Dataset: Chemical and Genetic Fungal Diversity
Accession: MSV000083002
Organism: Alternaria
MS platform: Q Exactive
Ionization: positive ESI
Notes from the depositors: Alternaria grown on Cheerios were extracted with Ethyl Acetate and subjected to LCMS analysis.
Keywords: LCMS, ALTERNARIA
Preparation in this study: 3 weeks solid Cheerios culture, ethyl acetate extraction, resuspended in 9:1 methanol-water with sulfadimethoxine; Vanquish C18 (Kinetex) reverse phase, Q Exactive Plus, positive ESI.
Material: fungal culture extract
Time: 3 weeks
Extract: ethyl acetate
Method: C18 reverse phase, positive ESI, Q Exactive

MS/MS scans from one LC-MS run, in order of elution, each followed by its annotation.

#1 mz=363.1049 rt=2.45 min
mz 81.0336 intens 4 [C5H5O+]
mz 169.0474 intens 13 [C6H10NaO4+ (C10H10O4 lost)]
mz 217.0473 intens 74 [C10H10NaO4+ (C6H10O4 lost)]
mz 218.0507 intens 5
mz 363.1057 intens 100 [C16H20NaO8+ (precursor)]
Likely formula C16H20O8 ([M+Na]+, ion C16H20NaO8+). Confidence 0.98.

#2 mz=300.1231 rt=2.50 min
mz 105.0700 intens 100 [C8H9+ (C9H9NO4 lost)]
mz 212.1072 intens 18 [C14H14NO+ (C3H4O3 lost)]
mz 256.1335 intens 5 [C16H18NO2+ (CO2 lost)]
mz 282.1124 intens 5 [C17H16NO3+ (H2O lost)]
mz 300.1231 intens 70 [C17H18NO4+ (precursor)]
Likely formula C17H17NO4 ([M+H]+, ion C17H18NO4+). Confidence 0.74.

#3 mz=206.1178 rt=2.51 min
mz 79.0543 intens 6 [C6H7+ (C6H9NO2 lost)]
mz 81.0700 intens 7 [C6H9+ (C6H7NO2 lost)]
mz 91.0542 intens 8 [C7H7+ (C5H9NO2 lost)]
mz 93.0700 intens 9 [C7H9+ (C5H7NO2 lost)]
mz 105.0700 intens 6 [C8H9+ (C4H7NO2 lost)]
mz 119.0856 intens 26 [C9H11+ (C3H5NO2 lost)]
mz 120.0809 intens 5 [C8H10N+ (C4H6O2 lost)]
mz 121.0648 intens 68 [C8H9O+ (C4H7NO lost)]
mz 123.0441 intens 6 [C7H7O2+ (C5H9N lost)]
mz 133.0649 intens 30 [C9H9O+ (C3H7NO lost)]
mz 135.0441 intens 100 [C8H7O2+ (C4H9N lost)]
mz 143.0856 intens 5 [C11H11+ (CH5NO2 lost)]
mz 145.0649 intens 6 [C10H9O+ (C2H7NO lost)]
mz 146.0964 intens 9 [C10H12N+ (C2H4O2 lost)]
mz 147.0805 intens 40 [C10H11O+ (C2H5NO lost)]
mz 161.0961 intens 14 [C11H13O+ (CH3NO lost)]
mz 165.0911 intens 99 [C10H13O2+ (C2H3N lost)]
mz 166.0947 intens 7
mz 171.0804 intens 11 [C12H11O+ (H2O + NH3 lost)]
mz 183.1016 intens 7
mz 188.0342 intens 18
mz 189.0908 intens 9 [C12H13O2+ (NH3 lost)]
mz 206.1181 intens 6 [C12H16NO2+ (precursor)]
Composition C12H16NO2+; not identified further. Confidence 0.93.

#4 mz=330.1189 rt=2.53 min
mz 71.0491 intens 8 [C4H7O+]
mz 72.0809 intens 8
mz 81.0336 intens 100 [C5H5O+]
mz 81.0700 intens 6 [C6H9+]
mz 85.0285 intens 6 [C4H5O2+]
mz 86.0965 intens 13
mz 87.0078 intens 12 [C3H3O3+]
mz 95.0492 intens 8 [C6H7O+]
mz 99.0441 intens 6 [C5H7O2+]
mz 109.0285 intens 29 [C6H5O2+]
mz 109.1013 intens 7 [C8H13+]
mz 111.0443 intens 7 [C6H7O2+]
mz 113.0597 intens 15 [C6H9O2+]
mz 121.0649 intens 9 [C8H9O+]
mz 121.1012 intens 8
mz 123.0441 intens 7 [C7H7O2+]
mz 127.0391 intens 32 [C6H7O3+]
mz 136.0758 intens 23
mz 139.0393 intens 9 [C7H7O3+ (C7H13NO5 lost)]
mz 141.0547 intens 76 [C7H9O3+ (C7H11NO5 lost)]
mz 155.0340 intens 41 [C7H7O4+ (C7H13NO4 lost)]
mz 159.0653 intens 41 [C7H11O4+ (C7H9NO4 lost)]
mz 167.1066 intens 6 [C10H15O2+ (C4H5NO6 lost)]
mz 185.1178 intens 7 [C10H17O3+ (C4H3NO5 lost)]
mz 185.1649 intens 12
mz 290.0113 intens 7
mz 312.0786 intens 6
mz 330.1211 intens 18 [C14H20NO8+ (precursor)]
Composition C14H20NO8+; not identified further. Confidence 1.00.

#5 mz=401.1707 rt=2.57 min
mz 55.0546 intens 3 [C4H7+]
mz 72.0809 intens 9 [C4H10N+]
mz 83.0493 intens 2 [C5H7O+]
mz 86.0964 intens 3 [C5H12N+]
mz 98.0599 intens 7 [C5H8NO+]
mz 103.0544 intens 3 [C8H7+]
mz 105.0700 intens 13 [C8H9+]
mz 114.1027 intens 2
mz 116.0707 intens 14 [C5H10NO2+]
mz 120.0808 intens 16 [C8H10N+]
mz 121.0649 intens 3 [C8H9O+]
mz 131.0494 intens 4 [C9H7O+]
mz 139.1115 intens 3 [C9H15O+]
mz 146.0602 intens 14 [C9H8NO+]
mz 154.0499 intens 48 [C7H8NO3+]
mz 166.0861 intens 7 [C9H12NO2+]
mz 192.0661 intens 3 [C10H10NO3+]
mz 202.1232 intens 4 [C13H16NO+ (C8H9NO5 lost)]
mz 220.1332 intens 3 [C13H18NO2+ (C8H7NO4 lost)]
mz 263.0388 intens 11
mz 355.1650 intens 3 [C20H23N2O4+ (CH2O2 lost)]
mz 401.1706 intens 100 [C21H25N2O6+ (precursor)]
Likely formula C21H24N2O6 ([M+H]+, ion C21H25N2O6+). Confidence 0.78.

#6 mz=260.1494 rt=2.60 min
mz 55.0546 intens 5 [C4H7+]
mz 59.0495 intens 14 [C3H7O+]
mz 69.0336 intens 9 [C4H5O+ (C8H17NO4 lost)]
mz 71.0857 intens 6 [C5H11+ (C7H11NO5 lost)]
mz 83.0492 intens 29 [C5H7O+ (C7H15NO4 lost)]
mz 87.0441 intens 74 [C4H7O2+ (C8H15NO3 lost)]
mz 90.0550 intens 100 [C3H8NO2+ (C9H14O3 lost)]
mz 115.0391 intens 18 [C5H7O3+ (C7H15NO2 lost)]
mz 121.0649 intens 7 [C8H9O+ (C4H13NO4 lost)]
mz 121.1012 intens 4
mz 130.0864 intens 4 [C6H12NO2+ (C6H10O3 lost)]
mz 133.0497 intens 21 [C5H9O4+ (C7H13NO lost)]
mz 137.0360 intens 6
mz 145.0860 intens 4 [C7H13O3+ (C5H9NO2 lost)]
mz 153.0910 intens 6 [C9H13O2+ (C3H9NO3 lost)]
mz 158.0813 intens 9 [C7H12NO3+ (C5H10O2 lost)]
mz 165.0910 intens 9 [C10H13O2+ (C2H9NO3 lost)]
mz 177.0913 intens 10 [C11H13O2+ (CH9NO3 lost)]
mz 183.1015 intens 6 [C10H15O3+ (C2H7NO2 lost)]
mz 186.0763 intens 24 [C8H12NO4+ (C4H10O lost)]
mz 198.1127 intens 8 [C10H16NO3+ (C2H6O2 lost)]
mz 201.1123 intens 4 [C10H17O4+ (C2H5NO lost)]
mz 205.0861 intens 10
mz 216.1232 intens 8 [C10H18NO4+ (C2H4O lost)]
mz 217.0860 intens 7
mz 219.0634 intens 10
mz 219.0795 intens 5
mz 242.1388 intens 14 [C12H20NO4+ (H2O lost)]
Composition C12H22NO5+; not identified further. Likely class: Carboxylic acids and derivatives. Confidence 0.99.

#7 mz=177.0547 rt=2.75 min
mz 93.0700 intens 4
mz 103.0543 intens 10 [C8H7+ (C2H2O3 lost)]
mz 107.0492 intens 4
mz 119.0493 intens 7
mz 121.0285 intens 29 [C7H5O2+ (C3H4O lost)]
mz 121.0648 intens 10 [C8H9O+ (C2O2 lost)]
mz 131.0493 intens 8 [C9H7O+ (CH2O2 lost)]
mz 133.0335 intens 9
mz 134.0601 intens 4
mz 142.0388 intens 11
mz 149.0598 intens 100 [C9H9O2+ (CO lost)]
mz 150.0635 intens 6
mz 150.0913 intens 5
mz 159.0441 intens 4 [C10H7O2+ (H2O lost)]
mz 160.0755 intens 5
mz 167.0340 intens 4
mz 177.0547 intens 87 [C10H9O3+ (precursor)]
Level 3: related to the [M+H]+ ion of Plumbagin, CC1=CC(=O)c2c(O)cccc2C1=O, with -C (-12.0000 Da). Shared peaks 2, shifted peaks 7. That gives C10H8O3 ([M+H]+). The formula is firmer than the structure.

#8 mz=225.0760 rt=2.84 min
mz 93.0699 intens 5 [C7H9+ (C4H4O5 lost)]
mz 95.0856 intens 14 [C7H11+ (C4H2O5 lost)]
mz 101.0598 intens 9 [C5H9O2+ (C6H4O3 lost)]
mz 108.0445 intens 10
mz 119.0856 intens 7 [C9H11+ (C2H2O5 lost)]
mz 123.0805 intens 8 [C8H11O+ (C3H2O4 lost)]
mz 135.0442 intens 5 [C8H7O2+ (C3H6O3 lost)]
mz 137.0963 intens 5 [C9H13O+ (C2O4 lost)]
mz 147.0441 intens 94 [C9H7O2+ (C2H6O3 lost)]
mz 147.0804 intens 5 [C10H11O+ (CH2O4 lost)]
mz 148.0475 intens 5
mz 150.0911 intens 6
mz 161.0962 intens 5
mz 163.0729 intens 8
mz 165.0908 intens 10
mz 175.0390 intens 15 [C10H7O3+ (CH6O2 lost)]
mz 178.1225 intens 5
mz 179.0704 intens 17 [C10H11O3+ (CH2O2 lost)]
mz 180.1019 intens 31
mz 183.1018 intens 7
mz 184.0966 intens 15
mz 192.0418 intens 34 [C10H8O4+•]
mz 207.0653 intens 100 [C11H11O4+ (H2O lost)]
mz 207.1366 intens 5
mz 208.0064 intens 5
mz 208.0683 intens 5
mz 208.0970 intens 16
mz 225.0753 intens 52 [C11H13O5+ (precursor)]
Likely formula C11H12O5 ([M+H]+, ion C11H13O5+). Confidence 0.99.
